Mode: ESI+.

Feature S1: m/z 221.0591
large (20-100%): 107.0612 [C6H7N2+ (C4H3ClN2 lost)] / 108.0697 / 185.0824 [C10H9N4+ (HCl lost)] / 186.0898 / 221.0582 [C10H10ClN4+ (precursor)]
medium (5-20%): 109.0725 / 158.0717 [C9H8N3+ (CH2ClN lost)] / 159.0796 / 160.0884 [C9H10N3+ (CClN lost)] / 168.0536 / 169.0640 / 187.0933 / 207.0372 / 219.0419
small (0-5%): 143.9122 / 161.0326 / 170.0720 [C10H8N3+ (H2ClN lost)] / 186.0547
Likely formula C10H9ClN4 ([M+H]+, ion C10H10ClN4+). (p = 0.92). Retention 39 s.
Ranked candidates for C10H9ClN4 [M+H]+: 4-N-(6-chloropyridazin-3-yl)benzene-1,4-diamine, Nc1ccc(Nc2ccc(Cl)nn2)cc1 0.28 | 4-N-(5-chloropyrimidin-2-yl)benzene-1,4-diamine, Nc1ccc(Nc2ncc(Cl)cn2)cc1 0.04 | Nc1ccc(Nc2nccc(Cl)n2)cc1 (in silico) 0.03 | something else 0.65

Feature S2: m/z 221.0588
large (20-100%): 107.0618 [C6H7N2+ (C4H3ClN2 lost)] / 108.0694 / 185.0814 [C10H9N4+ (HCl lost)] / 186.0898
medium (5-20%): 109.0718 / 118.0501 / 144.0672 / 158.0725 [C9H8N3+ (CH2ClN lost)] / 159.0781 / 168.0540 / 170.0698 [C10H8N3+ (H2ClN lost)] / 184.0748 / 185.1142 / 186.1245 / 187.0932 / 219.0398 / 221.0596 [C10H10ClN4+ (precursor)]
small (0-5%): 132.0695 / 163.0390 / 169.0647 / 206.0230
Likely formula C10H9ClN4 ([M+H]+, ion C10H10ClN4+). (p = 0.92). Retention 40 s.
Ranked candidates for C10H9ClN4 [M+H]+: 4-N-(6-chloropyridazin-3-yl)benzene-1,4-diamine, Nc1ccc(Nc2ccc(Cl)nn2)cc1 0.28 | 4-N-(5-chloropyrimidin-2-yl)benzene-1,4-diamine, Nc1ccc(Nc2ncc(Cl)cn2)cc1 0.04 | Nc1ccc(Nc2nccc(Cl)n2)cc1 (in silico) 0.03 | something else 0.65

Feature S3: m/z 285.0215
large (20-100%): 108.0457 [C6H6NO+ (C4H4ClN3OS lost)] / 156.0120 [C6H6NO2S+ (C4H4ClN3 lost)]
medium (5-20%): 92.0508 [C6H6N+ (C4H4ClN3O2S lost)] / 109.0485 / 130.0175 [C4H5ClN3+ (C6H5NO2S lost)] / 157.0154
[M+H]+, C10H9ClN4O2S, Nc1ccc(S(=O)(=O)Nc2ccc(Cl)nn2)cc1, Sulfachloropyridazine [level 2] The spectrum does not separate it from Sulfaclozine (Nc1ccc(S(=O)(=O)Nc2cncc(Cl)n2)cc1). (Benzene and substituted derivatives). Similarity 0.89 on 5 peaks. Retention 215 s.

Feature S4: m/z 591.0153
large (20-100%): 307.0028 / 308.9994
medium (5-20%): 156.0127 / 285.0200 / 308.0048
The ion is C20H18Cl2N8NaO4S2+. Class: Benzene and substituted derivatives. (p = 0.97). Retention 219 s.

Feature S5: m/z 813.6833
large (20-100%): 184.0727 [C5H15NO4P+]
medium (5-20%): 124.9996 / 158.9680 / 185.0780 / 188.0147 / 199.1816 [C11H23N2O+] / 204.0899 / 205.0053 [C10H6O3P+] / 244.9846 / 299.9654 / 345.8831 / 372.1336 / 376.2131 / 377.8651 / 397.1742 / 428.2054 / 461.0693 / 471.1455 / 478.5306 [C33H68N+] / 505.1054 / 522.1287 / 524.5798 [C35H74NO+] / 531.2432 / 543.2543 / 584.9389 / 614.6562 [C43H84N+ (C4H10NO6P lost)] / 620.1787 / 661.2299
SM 42:2;O2, C47H93N2O6P, [M+H]+; sphingomyelin by its class-specific fragments. Retention 636 s.

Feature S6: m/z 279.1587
large (20-100%): 121.0299 [C7H5O2+ (C9H18O2 lost)] / 149.0244 [C8H5O3+ (C8H18O lost)]
medium (5-20%): 98.9642 / 123.0591 / 133.1037 / 134.0950 / 135.1156 [C10H15+ (C6H8O4 lost)] / 138.1009 / 139.9807 / 150.0294 / 150.1321 / 168.0332 / 171.9699 / 178.9842 / 191.0989 / 194.0033 / 203.8911 / 207.1253 / 207.8813 / 213.0052 / 215.1222 / 215.8724 / 219.0557 / 228.0756 / 228.9259 / 241.1295 / 276.2315 / 276.2778
The ion is C16H23O4+. Class: Benzene and substituted derivatives. (p = 0.98). Retention 806 s.
Ranked candidates for C16H22O4 [M+H]+: Dibutyl phthalate, CCCCOC(=O)c1ccccc1C(=O)OCCCC 0.21 | Octyl hydrogen phthalate, CCCCCCCCOC(=O)c1ccccc1C(=O)O 0.03 | something else 0.76

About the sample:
Organism: Homo sapiens
MS platform: maXis
Sample: blank or medium control
Study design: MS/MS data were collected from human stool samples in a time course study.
Material: stool
Method: maXis instrument, MS/MS
Data set: Human Stool Study from Human Stool
Tags: Human, Time Course, Stool
Repository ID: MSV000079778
